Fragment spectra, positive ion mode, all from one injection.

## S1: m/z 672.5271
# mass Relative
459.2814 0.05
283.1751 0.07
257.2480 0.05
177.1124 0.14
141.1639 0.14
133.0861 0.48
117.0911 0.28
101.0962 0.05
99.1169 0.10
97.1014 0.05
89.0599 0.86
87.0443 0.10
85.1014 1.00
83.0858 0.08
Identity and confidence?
Assigned ions: 133.0861 C6H13O3+, 117.0911 C6H13O2+, 89.0599 C4H9O2+, 85.1014 C6H13+. Likely formula C34H70O11 ([M+NH4]+, ion C34H74NO11+). RT 7.1 min.

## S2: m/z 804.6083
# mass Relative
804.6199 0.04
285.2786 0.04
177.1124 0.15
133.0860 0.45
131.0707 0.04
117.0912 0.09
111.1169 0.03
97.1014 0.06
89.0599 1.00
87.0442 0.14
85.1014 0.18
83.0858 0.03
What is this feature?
Peaks explained: 177.1124 C8H17O4+, 133.0860 C6H13O3+, 89.0599 C4H9O2+, 85.1014 C6H13+. Likely formula C40H82O14 ([M+NH4]+, ion C40H86NO14+). RT 7.1 min.
Possible structures for C40H82O14 [M+NH4]+ (probability): 49% CCCCCCCCCCCCCCOCCOCCOCCOCCOCCOCCOCCOCCOCCOCCOCCOCCOCCO; 51% not listed

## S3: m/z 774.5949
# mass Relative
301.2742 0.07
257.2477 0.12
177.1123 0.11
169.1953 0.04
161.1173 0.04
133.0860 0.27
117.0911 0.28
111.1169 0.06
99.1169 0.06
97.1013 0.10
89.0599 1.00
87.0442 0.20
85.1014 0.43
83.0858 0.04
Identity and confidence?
Peaks explained: 257.2477 C16H33O2+, 133.0860 C6H13O3+, 117.0911 C6H13O2+, 89.0599 C4H9O2+, 87.0442 C4H7O2+, 85.1014 C6H13+. Likely formula C39H80O13 ([M+NH4]+, ion C39H84NO13+). RT 7.1 min.
Possible structures for C39H80O13 [M+NH4]+ (probability): 49% CCCCCCCCCCCCCCCOCCOCCOCCOCCOCCOCCOCCOCCOCCOCCOCCOCCO; 51% not listed

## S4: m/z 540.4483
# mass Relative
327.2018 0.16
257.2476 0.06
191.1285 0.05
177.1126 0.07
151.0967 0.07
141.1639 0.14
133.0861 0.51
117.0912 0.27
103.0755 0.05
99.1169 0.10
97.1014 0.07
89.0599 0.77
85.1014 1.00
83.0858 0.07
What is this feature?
Peaks explained: 327.2018 C14H31O8+, 141.1639 C10H21+, 117.0912 C6H13O2+, 99.1169 C7H15+, 85.1014 C6H13+, 83.0858 C6H11+. Likely formula C28H58O8 ([M+NH4]+, ion C28H62NO8+). Likely class: Organooxygen compounds. RT 7.2 min.
Possible structures for C28H58O8 [M+NH4]+ (probability): 52% CCCCCCCCCCCCCCOCCOCCOCCOCCOCCOCCOCCO; 48% not listed

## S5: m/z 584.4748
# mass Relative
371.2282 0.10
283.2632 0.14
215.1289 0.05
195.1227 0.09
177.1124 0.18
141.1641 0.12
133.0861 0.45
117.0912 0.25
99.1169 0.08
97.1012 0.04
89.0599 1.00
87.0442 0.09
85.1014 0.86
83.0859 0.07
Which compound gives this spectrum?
Fragments: 133.0861 C6H13O3+, 117.0912 C6H13O2+, 89.0599 C4H9O2+, 85.1014 C6H13+. Likely formula C30H62O9 ([M+NH4]+, ion C30H66NO9+). RT 7.2 min.
Possible structures for C30H62O9 [M+NH4]+ (probability): 13% CCCCCCCCCCCCCCOCCOCCOCCOCCOCCOCCOCCOCCO; 9% CCCCCCCCCCOCC(C)OCC(C)OCC(C)OCC(C)OCCOCCOCCOCCO (in silico); 78% not listed

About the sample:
Species named by the depositors: Homo sapiens
Acquired on: Q Exactive
Study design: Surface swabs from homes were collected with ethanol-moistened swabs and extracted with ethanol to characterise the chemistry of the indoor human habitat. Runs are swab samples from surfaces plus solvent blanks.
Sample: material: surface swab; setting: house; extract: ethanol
Title: Homechem LCMS data
